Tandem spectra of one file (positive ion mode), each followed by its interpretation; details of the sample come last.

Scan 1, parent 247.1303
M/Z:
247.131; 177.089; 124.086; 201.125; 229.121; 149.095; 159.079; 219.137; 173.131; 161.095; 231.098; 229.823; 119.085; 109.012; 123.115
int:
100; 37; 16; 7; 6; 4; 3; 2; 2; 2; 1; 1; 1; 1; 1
Ion formula C15H19O3+; adduct and structure open. (p = 1.00). Observed at 4.0 min.
Peak assignments: 247.131 = precursor; 229.121 = C15H17O2+; 201.125 = C14H17O+; 177.089 = C11H13O2+; 173.131 = C13H17+; 161.095 = C11H13O+; 159.079 = C11H11O+; 149.095 = C10H13O+

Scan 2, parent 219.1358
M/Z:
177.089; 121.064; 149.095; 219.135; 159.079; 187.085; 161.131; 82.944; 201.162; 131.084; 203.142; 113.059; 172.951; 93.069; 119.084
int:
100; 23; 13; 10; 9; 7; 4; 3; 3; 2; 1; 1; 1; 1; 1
Ion formula C14H19O2+; adduct and structure open. (p = 1.00). Observed at 4.6 min.
Peak assignments: 219.135 = precursor; 177.089 = C11H13O2+; 159.079 = C11H11O+; 149.095 = C10H13O+; 121.064 = C8H9O+

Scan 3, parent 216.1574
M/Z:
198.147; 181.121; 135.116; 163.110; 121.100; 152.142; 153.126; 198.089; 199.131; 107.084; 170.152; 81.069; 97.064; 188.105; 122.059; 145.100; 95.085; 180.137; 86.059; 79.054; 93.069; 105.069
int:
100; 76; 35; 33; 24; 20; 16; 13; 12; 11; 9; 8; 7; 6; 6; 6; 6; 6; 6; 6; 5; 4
Ion C11H22NO3+, likely [M+H]+ of C11H21NO3; structure open. (p = 0.96). Observed at 2.8 min.
Peak assignments: 199.131 = C11H19O3+; 198.147 = C11H20NO2+; 181.121 = C11H17O2+; 180.137 = C11H18NO+; 170.152 = C10H20NO+; 163.110 = C11H15O+; 153.126 = C10H17O+; 152.142 = C10H18N+; 145.100 = C11H13+; 135.116 = C10H15+; 121.100 = C9H13+; 107.084 = C8H11+; 105.069 = C8H9+; 97.064 = C6H9O+; 95.085 = C7H11+; 93.069 = C7H9+; 86.059 = C4H8NO+; 81.069 = C6H9+; 79.054 = C6H7+
Candidates for C11H21NO3 [M+H]+, with the chance of each: 19% 11-amino-11-oxoundecanoic acid, NC(=O)CCCCCCCCCC(=O)O (in silico); 3% 11-amino-2-oxoundecanoic acid, NCCCCCCCCCC(=O)C(=O)O; 78% something else

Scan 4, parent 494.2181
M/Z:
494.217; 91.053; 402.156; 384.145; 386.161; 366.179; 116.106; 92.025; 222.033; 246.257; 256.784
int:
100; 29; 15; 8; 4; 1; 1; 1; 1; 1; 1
No annotation. Observed at 4.4 min.

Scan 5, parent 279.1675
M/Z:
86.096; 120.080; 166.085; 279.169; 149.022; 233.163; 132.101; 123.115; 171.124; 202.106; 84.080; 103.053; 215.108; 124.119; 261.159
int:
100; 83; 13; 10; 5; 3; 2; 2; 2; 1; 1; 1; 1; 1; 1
Neutral formula C15H22N2O3 ([M+H]+); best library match H-Leu-Phe-OH, SMILES CC(C)CC(N)C(=O)NC(Cc1ccccc1)C(=O)O. Stereochemistry is not determined. Observed at 2.1 min.
Peak assignments: 279.169 = precursor; 166.085 = C9H12NO2+; 120.080 = C8H10N+; 103.053 = C8H7+; 86.096 = C5H12N+; 84.080 = C5H10N+

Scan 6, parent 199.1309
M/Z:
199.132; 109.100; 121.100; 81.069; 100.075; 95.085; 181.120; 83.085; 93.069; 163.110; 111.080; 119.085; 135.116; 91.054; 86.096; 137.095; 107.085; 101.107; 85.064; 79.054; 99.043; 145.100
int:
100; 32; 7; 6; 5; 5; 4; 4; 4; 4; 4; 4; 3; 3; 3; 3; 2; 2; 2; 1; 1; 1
Ion formula C11H19O3+; adduct and structure open. (p = 0.99). Observed at 3.0 min.
Peak assignments: 199.132 = precursor; 181.120 = C11H17O2+; 163.110 = C11H15O+; 137.095 = C9H13O+; 135.116 = C10H15+; 121.100 = C9H13+; 119.085 = C9H11+; 111.080 = C7H11O+; 109.100 = C8H13+; 107.085 = C8H11+; 95.085 = C7H11+; 93.069 = C7H9+; 91.054 = C7H7+; 85.064 = C5H9O+; 83.085 = C6H11+; 81.069 = C6H9+; 79.054 = C6H7+

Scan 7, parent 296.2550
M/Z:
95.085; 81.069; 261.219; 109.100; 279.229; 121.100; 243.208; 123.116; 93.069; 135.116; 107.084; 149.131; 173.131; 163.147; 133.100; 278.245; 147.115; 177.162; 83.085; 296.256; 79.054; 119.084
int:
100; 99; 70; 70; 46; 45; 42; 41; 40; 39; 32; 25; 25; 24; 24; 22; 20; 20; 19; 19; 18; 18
Ion formula C18H34NO2+; adduct and structure open. (p = 1.00). Observed at 5.1 min.
Peak assignments: 296.256 = precursor; 279.229 = C18H31O2+; 278.245 = C18H32NO+; 261.219 = C18H29O+; 243.208 = C18H27+; 177.162 = C13H21+; 163.147 = C12H19+; 149.131 = C11H17+; 147.115 = C11H15+; 135.116 = C10H15+; 133.100 = C10H13+; 123.116 = C9H15+; 121.100 = C9H13+; 119.084 = C9H11+; 109.100 = C8H13+; 107.084 = C8H11+; 95.085 = C7H11+; 93.069 = C7H9+; 83.085 = C6H11+; 81.069 = C6H9+; 79.054 = C6H7+

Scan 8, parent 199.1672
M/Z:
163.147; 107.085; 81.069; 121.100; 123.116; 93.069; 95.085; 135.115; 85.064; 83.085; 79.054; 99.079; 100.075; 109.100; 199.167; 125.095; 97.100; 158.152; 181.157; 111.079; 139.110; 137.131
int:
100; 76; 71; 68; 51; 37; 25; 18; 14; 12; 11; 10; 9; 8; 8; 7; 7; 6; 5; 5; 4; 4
Ion formula C12H23O2+; adduct and structure open. (p = 1.00). Observed at 3.8 min.
Peak assignments: 199.167 = precursor; 181.157 = C12H21O+; 163.147 = C12H19+; 139.110 = C9H15O+; 135.115 = C10H15+; 125.095 = C8H13O+; 123.116 = C9H15+; 121.100 = C9H13+; 111.079 = C7H11O+; 109.100 = C8H13+; 107.085 = C8H11+; 99.079 = C6H11O+; 97.100 = C7H13+; 95.085 = C7H11+; 93.069 = C7H9+; 85.064 = C5H9O+; 83.085 = C6H11+; 81.069 = C6H9+; 79.054 = C6H7+

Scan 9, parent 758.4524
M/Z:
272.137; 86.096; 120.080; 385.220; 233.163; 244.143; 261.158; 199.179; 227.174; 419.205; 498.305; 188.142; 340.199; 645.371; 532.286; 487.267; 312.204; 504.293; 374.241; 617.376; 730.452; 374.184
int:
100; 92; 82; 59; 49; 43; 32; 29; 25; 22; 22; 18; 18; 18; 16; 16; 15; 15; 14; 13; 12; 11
Ion C42H60N7O6+, likely [M+H]+ of C42H59N7O6; structure open. (p = 0.99). Observed at 5.2 min.
Peak assignments: 645.371 = C36H49N6O5+; 504.293 = C29H38N5O3+; 498.305 = C27H40N5O4+; 487.267 = C29H35N4O3+; 419.205 = C24H27N4O3+; 385.220 = C21H29N4O3+; 374.241 = C21H32N3O3+; 374.184 = C23H24N3O2+; 340.199 = C20H26N3O2+; 312.204 = C19H26N3O+; 272.137 = C15H18N3O2+; 261.158 = C15H21N2O2+; 244.143 = C14H18N3O+; 233.163 = C14H21N2O+; 227.174 = C12H23N2O2+; 199.179 = C11H23N2O+; 188.142 = C13H18N+; 120.080 = C8H10N+; 86.096 = C5H12N+

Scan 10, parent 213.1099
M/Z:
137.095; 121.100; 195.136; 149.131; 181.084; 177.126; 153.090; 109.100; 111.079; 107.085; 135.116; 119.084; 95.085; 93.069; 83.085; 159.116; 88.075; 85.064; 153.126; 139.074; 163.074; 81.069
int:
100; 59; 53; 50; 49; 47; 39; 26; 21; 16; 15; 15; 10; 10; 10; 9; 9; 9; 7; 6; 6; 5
Ion formula C11H17O4+; adduct and structure open. (p = 0.93). Observed at 3.1 min.
Peak assignments: 181.084 = C10H13O3+; 163.074 = C10H11O2+; 153.090 = C9H13O2+; 139.074 = C8H11O2+; 137.095 = C9H13O+; 135.116 = C10H15+; 121.100 = C9H13+; 119.084 = C9H11+; 111.079 = C7H11O+; 109.100 = C8H13+; 107.085 = C8H11+; 95.085 = C7H11+; 93.069 = C7H9+; 85.064 = C5H9O+; 83.085 = C6H11+; 81.069 = C6H9+

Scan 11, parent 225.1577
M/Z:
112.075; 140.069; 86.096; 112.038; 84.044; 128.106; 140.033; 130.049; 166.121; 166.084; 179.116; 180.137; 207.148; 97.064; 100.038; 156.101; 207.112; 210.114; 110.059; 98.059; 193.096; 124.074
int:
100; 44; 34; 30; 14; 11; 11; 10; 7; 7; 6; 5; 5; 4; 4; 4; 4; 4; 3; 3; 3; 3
Ion formula C12H21N2O2+; adduct and structure open. (p = 0.99). Observed at 2.7 min.
Peak assignments: 207.148 = C12H19N2O+; 180.137 = C11H18NO+; 179.116 = C10H15N2O+; 166.121 = C10H16NO+; 166.084 = C9H12NO2+; 140.069 = C7H10NO2+; 128.106 = C7H14NO+; 112.075 = C6H10NO+; 112.038 = C5H6NO2+; 100.038 = C4H6NO2+; 97.064 = C6H9O+; 86.096 = C5H12N+; 84.044 = C4H6NO+

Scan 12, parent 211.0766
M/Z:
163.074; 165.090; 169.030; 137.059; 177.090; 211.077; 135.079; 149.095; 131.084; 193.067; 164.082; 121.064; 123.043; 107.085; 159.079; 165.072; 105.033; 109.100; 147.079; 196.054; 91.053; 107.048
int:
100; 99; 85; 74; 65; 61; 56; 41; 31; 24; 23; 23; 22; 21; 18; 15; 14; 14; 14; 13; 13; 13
Ion C11H15O2S+, likely [M+H]+ of C11H14O2S; structure open. (p = 0.93). Observed at 4.8 min.
Peak assignments: 211.077 = precursor; 196.054 = C10H12O2S+•; 193.067 = C11H13OS+; 177.090 = C11H13O2+; 169.030 = C8H9O2S+; 165.090 = C10H13O2+; 165.072 = C10H13S+; 164.082 = C10H12O2+•; 163.074 = C10H11O2+; 159.079 = C11H11O+; 149.095 = C10H13O+; 147.079 = C10H11O+; 137.059 = C8H9O2+; 135.079 = C9H11O+; 131.084 = C10H11+; 123.043 = C7H7O2+; 121.064 = C8H9O+; 109.100 = C8H13+; 107.085 = C8H11+; 107.048 = C7H7O+; 105.033 = C7H5O+; 91.053 = C7H7+
Candidates for C11H14O2S [M+H]+, with the chance of each: 15% Lopac-T-9567, C=CC(C)=CC1(C)SC(=O)C(C)=C1O; 85% something else

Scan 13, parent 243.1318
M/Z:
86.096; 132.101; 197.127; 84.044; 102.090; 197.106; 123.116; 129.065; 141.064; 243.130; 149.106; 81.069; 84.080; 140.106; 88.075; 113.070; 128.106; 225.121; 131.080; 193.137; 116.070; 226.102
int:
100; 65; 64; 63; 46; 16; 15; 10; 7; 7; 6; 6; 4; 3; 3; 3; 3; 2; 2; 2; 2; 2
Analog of Pyroglutamylvaline (CC(C)C(NC(=O)C1CCC(=O)N1)C(=O)O); mass difference +14.0157, +CH2. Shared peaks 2, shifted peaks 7. Ion C11H19N2O4+, neutral C11H18N2O4. The link is tentative. Observed at 1.9 min.
Peak assignments: 243.130 = precursor; 225.121 = C11H17N2O3+; 197.127 = C10H17N2O2+; 132.101 = C6H14NO2+; 129.065 = C5H9N2O2+; 116.070 = C5H10NO2+; 86.096 = C5H12N+; 84.080 = C5H10N+; 84.044 = C4H6NO+

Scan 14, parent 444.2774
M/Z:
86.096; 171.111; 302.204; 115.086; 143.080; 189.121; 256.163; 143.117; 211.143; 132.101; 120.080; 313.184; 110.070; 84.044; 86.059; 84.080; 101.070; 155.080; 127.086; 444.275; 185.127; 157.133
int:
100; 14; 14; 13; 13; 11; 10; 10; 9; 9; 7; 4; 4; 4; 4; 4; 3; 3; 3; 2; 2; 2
Ion C20H38N5O6+, likely [M+H]+ of C20H37N5O6; structure open. Likely class: Polypeptides. (p = 0.99). Observed at 2.3 min.
Peak assignments: 444.275 = precursor; 313.184 = C14H25N4O4+; 302.204 = C14H28N3O4+; 256.163 = C12H22N3O3+; 211.143 = C11H19N2O2+; 189.121 = C8H17N2O3+; 171.111 = C8H15N2O2+; 143.117 = C7H15N2O+; 143.080 = C6H11N2O2+; 132.101 = C6H14NO2+; 120.080 = C8H10N+; 115.086 = C5H11N2O+; 86.096 = C5H12N+

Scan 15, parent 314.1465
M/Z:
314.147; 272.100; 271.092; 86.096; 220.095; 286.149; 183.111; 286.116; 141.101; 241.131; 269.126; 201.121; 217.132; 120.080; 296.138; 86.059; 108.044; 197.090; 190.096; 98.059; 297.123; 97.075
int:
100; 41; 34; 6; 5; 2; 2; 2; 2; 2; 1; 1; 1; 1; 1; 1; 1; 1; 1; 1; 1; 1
Level 4: C17H19N3O3 | [M+H]+. Observed at 2.5 min.
Peak assignments: 314.147 = precursor; 286.116 = C15H16N3O3+; 272.100 = C14H14N3O3+; 271.092 = C14H13N3O3+•; 220.095 = C12H14NO3+; 183.111 = C9H15N2O2+; 141.101 = C7H13N2O+; 86.096 = C5H12N+

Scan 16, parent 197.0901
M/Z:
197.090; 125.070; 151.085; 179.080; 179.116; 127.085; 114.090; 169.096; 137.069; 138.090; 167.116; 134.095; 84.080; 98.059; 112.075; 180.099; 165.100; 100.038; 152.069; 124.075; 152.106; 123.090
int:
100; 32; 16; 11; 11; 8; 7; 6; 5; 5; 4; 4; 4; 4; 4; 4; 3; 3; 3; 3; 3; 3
Ion formula C9H13N2O3+; adduct and structure open. (p = 0.99). Observed at 0.9 min.
Peak assignments: 197.090 = precursor; 179.080 = C9H11N2O2+; 169.096 = C8H13N2O2+; 152.069 = C8H10NO2+; 151.085 = C8H11N2O+; 138.090 = C8H12NO+; 137.069 = C7H9N2O+; 127.085 = C6H11N2O+; 125.070 = C6H9N2O+; 124.075 = C7H10NO+; 123.090 = C7H11N2+; 114.090 = C6H12NO+; 112.075 = C6H10NO+; 100.038 = C4H6NO2+; 98.059 = C5H8NO+; 84.080 = C5H10N+

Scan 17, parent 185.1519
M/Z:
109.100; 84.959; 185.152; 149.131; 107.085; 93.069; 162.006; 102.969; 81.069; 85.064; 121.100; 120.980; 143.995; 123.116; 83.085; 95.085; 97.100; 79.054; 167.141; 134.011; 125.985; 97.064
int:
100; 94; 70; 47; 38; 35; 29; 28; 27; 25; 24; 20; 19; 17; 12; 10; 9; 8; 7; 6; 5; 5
Ion C11H21O2+, likely [M+H]+ of C11H20O2; structure open. (p = 0.91). Observed at 3.5 min.
Peak assignments: 185.152 = precursor; 167.141 = C11H19O+; 149.131 = C11H17+; 123.116 = C9H15+; 121.100 = C9H13+; 109.100 = C8H13+; 107.085 = C8H11+; 97.100 = C7H13+; 97.064 = C6H9O+; 95.085 = C7H11+; 93.069 = C7H9+; 85.064 = C5H9O+; 83.085 = C6H11+; 81.069 = C6H9+; 79.054 = C6H7+

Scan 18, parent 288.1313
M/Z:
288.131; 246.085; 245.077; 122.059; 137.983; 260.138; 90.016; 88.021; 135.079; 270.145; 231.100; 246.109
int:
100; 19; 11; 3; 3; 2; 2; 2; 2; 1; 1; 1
Best ion formula, uncertain: C15H18N3O3+. (p = 0.73). Observed at 3.6 min.
Peak assignments: 288.131 = precursor; 260.138 = C14H18N3O2+; 246.085 = C12H12N3O3+; 245.077 = C12H11N3O3+•; 231.100 = C14H15O3+; 135.079 = C9H11O+; 122.059 = C7H8NO+

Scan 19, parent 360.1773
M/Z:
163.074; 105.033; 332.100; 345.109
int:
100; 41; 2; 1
Ion formula C20H26NO5+; adduct and structure open. Likely class: Benzene and substituted derivatives. (p = 0.96). Observed at 5.3 min.
Peak assignments: 163.074 = C10H11O2+; 105.033 = C7H5O+

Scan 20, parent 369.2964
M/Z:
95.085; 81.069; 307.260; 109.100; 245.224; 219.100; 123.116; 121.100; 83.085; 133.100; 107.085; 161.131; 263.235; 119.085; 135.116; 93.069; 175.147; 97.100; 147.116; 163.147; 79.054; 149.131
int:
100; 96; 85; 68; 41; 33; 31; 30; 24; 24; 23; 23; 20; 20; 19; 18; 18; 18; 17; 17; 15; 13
Ion C22H41O4+, likely [M+H]+ of C22H40O4; structure open. Likely class: Fatty Acyls. (p = 0.96). Observed at 5.4 min.
Peak assignments: 307.260 = C20H35O2+; 263.235 = C18H31O+; 175.147 = C13H19+; 163.147 = C12H19+; 161.131 = C12H17+; 149.131 = C11H17+; 147.116 = C11H15+; 135.116 = C10H15+; 133.100 = C10H13+; 123.116 = C9H15+; 121.100 = C9H13+; 119.085 = C9H11+; 109.100 = C8H13+; 107.085 = C8H11+; 97.100 = C7H13+; 95.085 = C7H11+; 93.069 = C7H9+; 83.085 = C6H11+; 81.069 = C6H9+; 79.054 = C6H7+
Candidates, with the chance of each: 44% 2-(2-hydroxyethoxy)ethyl (9Z,12Z)-octadeca-9,12-dienoate, CCCCCC=CCC=CCCCCCCCC(=O)OCCOCCO as [M+H]+; 3% 2-(2-hydroxyethoxy)ethyl (Z,12R)-12-hydroxyoctadec-9-enoate, CCCCCCC(O)CC=CCCCCCCCC(=O)OCCOCCO as [M+H-H2O]+; 53% something else

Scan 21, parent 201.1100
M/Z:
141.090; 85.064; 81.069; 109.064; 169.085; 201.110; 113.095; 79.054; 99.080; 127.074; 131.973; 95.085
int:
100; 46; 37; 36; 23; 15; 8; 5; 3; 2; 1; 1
Ion formula C10H17O4+; adduct and structure open. (p = 1.00). Observed at 3.4 min.
Peak assignments: 201.110 = precursor; 169.085 = C9H13O3+; 141.090 = C8H13O2+; 113.095 = C7H13O+; 109.064 = C7H9O+; 85.064 = C5H9O+; 81.069 = C6H9+; 79.054 = C6H7+

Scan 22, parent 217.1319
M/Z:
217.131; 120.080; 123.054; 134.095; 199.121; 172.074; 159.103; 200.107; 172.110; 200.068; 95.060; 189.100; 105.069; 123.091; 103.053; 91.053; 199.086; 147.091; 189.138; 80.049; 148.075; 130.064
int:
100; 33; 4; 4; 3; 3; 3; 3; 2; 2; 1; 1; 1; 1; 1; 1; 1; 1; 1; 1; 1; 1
Ion formula C13H17N2O+; adduct and structure open. (p = 0.99). Observed at 1.9 min.
Peak assignments: 217.131 = precursor; 199.121 = C13H15N2+; 172.110 = C12H14N+; 172.074 = C11H10NO+; 134.095 = C9H12N+; 123.054 = C6H7N2O+; 120.080 = C8H10N+

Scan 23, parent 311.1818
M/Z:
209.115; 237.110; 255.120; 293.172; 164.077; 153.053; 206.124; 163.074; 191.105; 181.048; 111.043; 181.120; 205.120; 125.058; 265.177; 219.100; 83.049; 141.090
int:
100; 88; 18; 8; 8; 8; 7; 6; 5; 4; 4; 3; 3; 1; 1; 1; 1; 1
Best ion formula, uncertain: C17H27O5+. (p = 0.83). Observed at 4.2 min.
Peak assignments: 293.172 = C17H25O4+; 255.120 = C13H19O5+; 237.110 = C13H17O4+; 209.115 = C12H17O3+; 191.105 = C12H15O2+; 181.048 = C9H9O4+; 163.074 = C10H11O2+; 153.053 = C8H9O3+

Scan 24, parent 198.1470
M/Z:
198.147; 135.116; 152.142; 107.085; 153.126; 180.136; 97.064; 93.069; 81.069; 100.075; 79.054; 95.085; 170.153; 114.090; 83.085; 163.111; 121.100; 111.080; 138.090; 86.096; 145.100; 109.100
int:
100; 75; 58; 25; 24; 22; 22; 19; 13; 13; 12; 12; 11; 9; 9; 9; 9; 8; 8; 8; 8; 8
Ion formula C11H20NO2+; adduct and structure open. (p = 0.99). Observed at 2.8 min.
Peak assignments: 198.147 = precursor; 180.136 = C11H18NO+; 170.153 = C10H20NO+; 163.111 = C11H15O+; 153.126 = C10H17O+; 152.142 = C10H18N+; 145.100 = C11H13+; 138.090 = C8H12NO+; 135.116 = C10H15+; 121.100 = C9H13+; 114.090 = C6H12NO+; 111.080 = C7H11O+; 109.100 = C8H13+; 107.085 = C8H11+; 100.075 = C5H10NO+; 97.064 = C6H9O+; 95.085 = C7H11+; 93.069 = C7H9+; 86.096 = C5H12N+; 83.085 = C6H11+; 81.069 = C6H9+; 79.054 = C6H7+

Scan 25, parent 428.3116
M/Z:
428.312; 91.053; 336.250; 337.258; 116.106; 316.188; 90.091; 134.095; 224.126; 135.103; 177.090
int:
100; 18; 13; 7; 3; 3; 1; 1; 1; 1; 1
Ion formula C27H42NO3+; adduct and structure open. (p = 1.00). Observed at 4.7 min.
Peak assignments: 428.312 = precursor; 337.258 = C20H35NO3+•; 336.250 = C20H34NO3+; 316.188 = C19H26NO3+; 224.126 = C12H18NO3+; 134.095 = C9H12N+; 116.106 = C6H14NO+; 91.053 = C7H7+; 90.091 = C4H12NO+

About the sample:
Species: Homo sapiens
Mass spectrometer: Q Exactive
Preparation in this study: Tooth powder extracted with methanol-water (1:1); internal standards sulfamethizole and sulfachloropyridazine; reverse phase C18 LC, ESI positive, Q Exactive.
Extract: methanol-water (1:1)
Clinical group: no disease reported
Material: tooth powder
Method: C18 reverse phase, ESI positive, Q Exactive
Title: phase2 1000 teeth
